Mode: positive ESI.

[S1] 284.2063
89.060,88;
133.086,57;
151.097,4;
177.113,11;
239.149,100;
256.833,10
Fragment formulas: 239.149 C10H23O6+, 133.086 C6H13O3+, 89.060 C4H9O2+. C12H30NO6+; most likely C12H26O6 as [M+NH4]+. No structure assigned. RT 61 s.
Candidates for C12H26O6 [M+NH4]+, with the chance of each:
3,6,9,12,15-Pentaoxaheptadecan-1-ol, CCOCCOCCOCCOCCOCCO (54%)
something else (46%)

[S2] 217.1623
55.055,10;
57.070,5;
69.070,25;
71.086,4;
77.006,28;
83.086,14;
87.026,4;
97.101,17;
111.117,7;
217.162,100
Peaks explained: 97.101 C7H13+, 77.006 C2H5OS+, 69.070 C5H9+. C12H25OS+; most likely C12H24OS as [M+H]+. No structure assigned. RT 230 s.
Candidates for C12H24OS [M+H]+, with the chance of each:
CCCCCCCCCCCC=S=O (in silico) (10%)
something else (90%)

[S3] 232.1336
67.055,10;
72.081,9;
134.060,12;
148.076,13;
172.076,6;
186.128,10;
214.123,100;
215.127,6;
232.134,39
Fragment formulas: 214.123 C14H16NO+, 148.076 C9H10NO+, 134.060 C8H8NO+. C14H18NO2+; most likely C14H17NO2 as [M+H]+. No structure assigned. RT 138 s.

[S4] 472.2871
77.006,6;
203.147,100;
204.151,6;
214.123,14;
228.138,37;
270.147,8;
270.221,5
Unassigned. RT 195 s.

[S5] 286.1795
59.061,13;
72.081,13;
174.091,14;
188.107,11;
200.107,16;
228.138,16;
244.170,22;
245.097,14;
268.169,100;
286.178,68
Peaks explained: 268.169 C18H22NO+, 244.170 C16H22NO+, 228.138 C15H18NO+. C18H24NO2+; most likely C18H23NO2 as [M+H]+. No structure assigned. RT 195 s.

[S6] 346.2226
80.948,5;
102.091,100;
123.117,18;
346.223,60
Fragments: 123.117 C9H15+, 102.091 C5H12NO+. C17H32NO6+; most likely C17H31NO6 as [M+H]+. No structure assigned. RT 53 s.
Candidates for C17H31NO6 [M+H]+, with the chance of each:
CC1(C)CC(OC(=O)CCC(=O)OCCO)CC(C)(C)N1CCO (in silico) (16%)
CC1(C)CC(OCCOC(=O)CCC(=O)O)CC(C)(C)N1CCO (in silico) (5%)
something else (79%)

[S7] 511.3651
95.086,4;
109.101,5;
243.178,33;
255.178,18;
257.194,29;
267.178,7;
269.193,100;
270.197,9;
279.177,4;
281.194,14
Not annotated. RT 239 s.

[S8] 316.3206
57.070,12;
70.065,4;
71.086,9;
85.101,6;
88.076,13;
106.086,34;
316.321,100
Assigned ions: 85.101 C6H13+, 71.086 C5H11+, 57.070 C4H9+. The ion is C19H42NO2+. RT 237 s.

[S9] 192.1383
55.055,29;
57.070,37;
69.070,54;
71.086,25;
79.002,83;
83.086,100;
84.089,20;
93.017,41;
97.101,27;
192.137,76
Peaks explained: 83.086 C6H11+, 69.070 C5H9+, 57.070 C4H9+. The ion is C12H18NO+. RT 171 s.

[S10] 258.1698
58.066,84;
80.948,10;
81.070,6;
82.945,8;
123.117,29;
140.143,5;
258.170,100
Fragments: 140.143 C9H18N+, 123.117 C9H15+, 81.070 C6H9+, 58.066 C3H8N+. C13H24NO4+; most likely C13H23NO4 as [M+H]+. No structure assigned. RT 43 s.
Candidates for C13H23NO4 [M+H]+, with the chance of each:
4-oxo-4-(2,2,6,6-tetramethylpiperidin-4-yl)oxybutanoic acid, CC1(C)CC(OC(=O)CCC(=O)O)CC(C)(C)N1 (39%)
COC(=O)CC(=O)OC1CC(C)(C)NC(C)(C)C1 (7%)
something else (54%)

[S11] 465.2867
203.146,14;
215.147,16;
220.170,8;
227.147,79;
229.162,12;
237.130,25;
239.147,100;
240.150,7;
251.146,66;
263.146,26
No annotation. RT 205 s.

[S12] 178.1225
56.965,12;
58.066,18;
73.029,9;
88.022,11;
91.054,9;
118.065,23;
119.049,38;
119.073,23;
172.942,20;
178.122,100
Fragments: 119.049 C8H7O+, 118.065 C8H8N+. C11H16NO+; most likely C11H15NO as [M+H]+. No structure assigned. RT 34 s.
Candidates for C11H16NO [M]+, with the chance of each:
trimethyl(phenacyl)azanium, C[N+](C)(C)CC(=O)c1ccccc1 (11%)
something else (89%)

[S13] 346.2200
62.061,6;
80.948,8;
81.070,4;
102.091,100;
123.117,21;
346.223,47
Main product ions: 123.117 C9H15+, 102.091 C5H12NO+, 81.070 C6H9+, 62.061 C2H8NO+. C17H32NO6+; most likely C17H31NO6 as [M+H]+. No structure assigned. RT 63 s.
Candidates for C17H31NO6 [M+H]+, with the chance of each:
CC1(C)CC(OC(=O)CCC(=O)OCCO)CC(C)(C)N1CCO (in silico) (16%)
CC1(C)CC(OCCOC(=O)CCC(=O)O)CC(C)(C)N1CCO (in silico) (5%)
something else (79%)

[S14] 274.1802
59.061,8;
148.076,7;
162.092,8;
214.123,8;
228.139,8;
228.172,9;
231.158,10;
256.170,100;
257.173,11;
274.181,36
Main product ions: 256.170 C17H22NO+, 214.123 C14H16NO+. The ion is C17H24NO2+. RT 192 s.

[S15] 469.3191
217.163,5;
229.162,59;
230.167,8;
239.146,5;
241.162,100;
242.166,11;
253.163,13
No annotation. RT 208 s.

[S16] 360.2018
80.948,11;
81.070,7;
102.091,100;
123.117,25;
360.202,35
Assigned ions: 123.117 C9H15+, 102.091 C5H12NO+, 81.070 C6H9+. C17H30NO7+; most likely C17H29NO7 as [M+H]+. No structure assigned. RT 69 s.
Candidates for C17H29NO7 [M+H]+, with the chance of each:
CC1(C)CC(OC(=O)CC(CC(=O)O)C(=O)O)CC(C)(C)N1CCO (in silico) (13%)
something else (87%)

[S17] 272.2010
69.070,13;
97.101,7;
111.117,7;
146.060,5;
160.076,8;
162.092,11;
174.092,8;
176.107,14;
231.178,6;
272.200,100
Main product ions: 176.107 C11H14NO+, 162.092 C10H12NO+, 160.076 C10H10NO+, 69.070 C5H9+. The ion is C18H26NO+. RT 250 s.

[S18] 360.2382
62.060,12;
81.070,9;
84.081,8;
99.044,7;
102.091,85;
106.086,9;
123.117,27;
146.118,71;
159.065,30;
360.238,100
Fragment formulas: 146.118 C7H16NO2+, 102.091 C5H12NO+. C18H34NO6+; most likely C18H33NO6 as [M+H]+. No structure assigned. RT 109 s.
Candidates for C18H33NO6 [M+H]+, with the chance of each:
COC(=O)CCC(=O)OC1CC(C)(C)N(OCC(C)(C)O)C(C)(C)C1 (4%)
CC(C)(O)CON1C(C)(C)CC(OC(=O)CCCC(=O)O)CC1(C)C (3%)
CC1(C)CC(O)CC(C)(C)N1CCOCCOC(=O)CCCC(=O)O (in silico) (3%)
something else (90%)

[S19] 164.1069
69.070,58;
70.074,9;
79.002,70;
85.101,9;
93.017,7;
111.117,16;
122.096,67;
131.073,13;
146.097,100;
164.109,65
Main product ions: 146.097 C10H12N+, 122.096 C8H12N+, 69.070 C5H9+. C10H14NO+; most likely C10H13NO as [M+H]+. No structure assigned. RT 129 s.

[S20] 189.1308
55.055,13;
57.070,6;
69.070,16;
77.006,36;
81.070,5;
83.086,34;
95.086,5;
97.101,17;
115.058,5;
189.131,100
Main product ions: 97.101 C7H13+, 83.086 C6H11+, 77.006 C2H5OS+, 69.070 C5H9+. C10H21OS+; most likely C10H20OS as [M+H]+. No structure assigned. RT 189 s.

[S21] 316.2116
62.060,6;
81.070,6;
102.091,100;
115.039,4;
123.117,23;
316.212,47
Main product ions: 123.117 C9H15+, 102.091 C5H12NO+. C16H30NO5+; most likely C16H29NO5 as [M+H]+. No structure assigned. RT 100 s.
Candidates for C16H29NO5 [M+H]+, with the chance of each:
COC(=O)CCC(=O)OCCN1C(C)(C)CC(O)CC1(C)C (11%)
CC1(C)CC(OC(=O)CCCC(=O)O)CC(C)(C)N1CCO (in silico) (3%)
COC(=O)CCC(=O)OC1CC(C)(C)N(CCO)C(C)(C)C1 (in silico) (3%)
something else (83%)

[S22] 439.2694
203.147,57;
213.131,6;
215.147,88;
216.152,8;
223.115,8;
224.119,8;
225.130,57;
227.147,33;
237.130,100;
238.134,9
No confident match or formula. RT 191 s.

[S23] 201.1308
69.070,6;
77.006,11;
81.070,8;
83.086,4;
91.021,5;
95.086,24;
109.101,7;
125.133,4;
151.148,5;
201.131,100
Fragment formulas: 151.148 C11H19+, 109.101 C8H13+, 95.086 C7H11+, 81.070 C6H9+, 77.006 C2H5OS+, 69.070 C5H9+. The ion is C11H21OS+. RT 178 s.

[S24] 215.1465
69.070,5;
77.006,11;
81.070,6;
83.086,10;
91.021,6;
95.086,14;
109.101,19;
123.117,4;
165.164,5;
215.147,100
Fragments: 109.101 C8H13+, 95.086 C7H11+, 77.006 C2H5OS+. C12H23OS+; most likely C12H22OS as [M+H]+. No structure assigned. RT 198 s.

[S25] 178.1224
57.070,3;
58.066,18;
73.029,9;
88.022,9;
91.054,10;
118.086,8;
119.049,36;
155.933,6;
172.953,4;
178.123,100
Assigned ions: 119.049 C8H7O+, 91.054 C7H7+, 58.066 C3H8N+, 57.070 C4H9+. The ion is C11H16NO+. RT 104 s.
Candidates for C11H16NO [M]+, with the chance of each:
trimethyl(phenacyl)azanium, C[N+](C)(C)CC(=O)c1ccccc1 (22%)
(2-formylphenyl)methyl-trimethylazanium, C[N+](C)(C)Cc1ccccc1C=O (14%)
(3-formylphenyl)methyl-trimethylazanium, C[N+](C)(C)Cc1cccc(C=O)c1 (10%)
(4-formylphenyl)methyl-trimethylazanium, C[N+](C)(C)Cc1ccc(C=O)cc1 (3%)
something else (51%)

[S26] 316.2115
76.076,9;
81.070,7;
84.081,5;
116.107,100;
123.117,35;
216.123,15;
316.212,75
Main product ions: 123.117 C9H15+, 116.107 C6H14NO+. C16H30NO5+; most likely C16H29NO5 as [M+H]+. No structure assigned. RT 89 s.
Candidates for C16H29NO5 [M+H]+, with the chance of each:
CCCON1C(C)(C)CC(OC(=O)CCC(=O)O)CC1(C)C (7%)
COCCN1C(C)(C)CC(OC(=O)CCC(=O)O)CC1(C)C (in silico) (6%)
something else (87%)

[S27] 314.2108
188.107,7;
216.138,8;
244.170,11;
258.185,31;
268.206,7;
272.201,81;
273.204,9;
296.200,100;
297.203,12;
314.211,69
Main product ions: 296.200 C20H26NO+, 272.201 C18H26NO+, 258.185 C17H24NO+. The ion is C20H28NO2+. RT 235 s.

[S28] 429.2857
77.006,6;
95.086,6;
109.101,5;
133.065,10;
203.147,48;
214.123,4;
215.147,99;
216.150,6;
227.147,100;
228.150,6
No annotation. RT 201 s.

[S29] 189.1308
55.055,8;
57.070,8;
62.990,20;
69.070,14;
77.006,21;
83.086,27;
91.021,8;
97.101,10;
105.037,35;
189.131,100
Fragments: 105.037 C4H9OS+, 83.086 C6H11+, 77.006 C2H5OS+. C10H21OS+; most likely C10H20OS as [M+H]+. No structure assigned. RT 178 s.

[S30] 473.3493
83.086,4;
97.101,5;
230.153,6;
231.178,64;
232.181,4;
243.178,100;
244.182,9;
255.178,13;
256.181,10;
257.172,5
No annotation. RT 228 s.

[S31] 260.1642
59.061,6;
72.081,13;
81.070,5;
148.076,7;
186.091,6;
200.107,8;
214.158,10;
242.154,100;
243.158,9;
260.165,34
Peaks explained: 242.154 C16H20NO+, 72.081 C4H10N+. The ion is C16H22NO2+. RT 174 s.

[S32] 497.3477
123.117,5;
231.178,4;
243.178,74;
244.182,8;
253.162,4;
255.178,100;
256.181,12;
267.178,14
No confident match or formula. RT 226 s.

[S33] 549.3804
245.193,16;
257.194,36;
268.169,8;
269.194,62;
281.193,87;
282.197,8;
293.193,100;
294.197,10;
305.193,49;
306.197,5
Not annotated. RT 252 s.

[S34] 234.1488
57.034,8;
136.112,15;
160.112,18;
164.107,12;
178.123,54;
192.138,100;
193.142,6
Fragments: 192.138 C12H18NO+, 178.123 C11H16NO+. The ion is C14H20NO2+. RT 163 s.

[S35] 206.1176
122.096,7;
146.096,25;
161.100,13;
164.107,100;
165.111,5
Peaks explained: 164.107 C10H14NO+, 146.096 C10H12N+, 122.096 C8H12N+. C12H16NO2+; most likely C12H15NO2 as [M+H]+. No structure assigned. RT 144 s.

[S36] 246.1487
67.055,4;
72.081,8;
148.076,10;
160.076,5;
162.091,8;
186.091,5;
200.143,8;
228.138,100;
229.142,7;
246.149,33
Fragment formulas: 228.138 C15H18NO+, 200.143 C14H18N+, 186.091 C12H12NO+, 162.091 C10H12NO+, 148.076 C9H10NO+, 72.081 C4H10N+. C15H20NO2+; most likely C15H19NO2 as [M+H]+. No structure assigned. RT 157 s.

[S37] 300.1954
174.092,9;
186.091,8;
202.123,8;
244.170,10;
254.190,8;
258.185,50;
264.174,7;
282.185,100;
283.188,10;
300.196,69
Main product ions: 282.185 C19H24NO+, 258.185 C17H24NO+, 244.170 C16H22NO+, 174.092 C11H12NO+. Best ion formula, uncertain: C19H26NO2+. RT 218 s.

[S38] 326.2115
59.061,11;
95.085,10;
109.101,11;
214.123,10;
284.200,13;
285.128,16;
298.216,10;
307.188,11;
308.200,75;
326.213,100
The ion is C21H28NO2+. RT 230 s.

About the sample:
Source given for the study: environmental samples
Acquired on: Q Exactive
Preparation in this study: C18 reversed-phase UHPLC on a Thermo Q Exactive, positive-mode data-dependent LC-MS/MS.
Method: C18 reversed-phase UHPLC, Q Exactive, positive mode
Data set: EMP 500 Metabolomics
Accession: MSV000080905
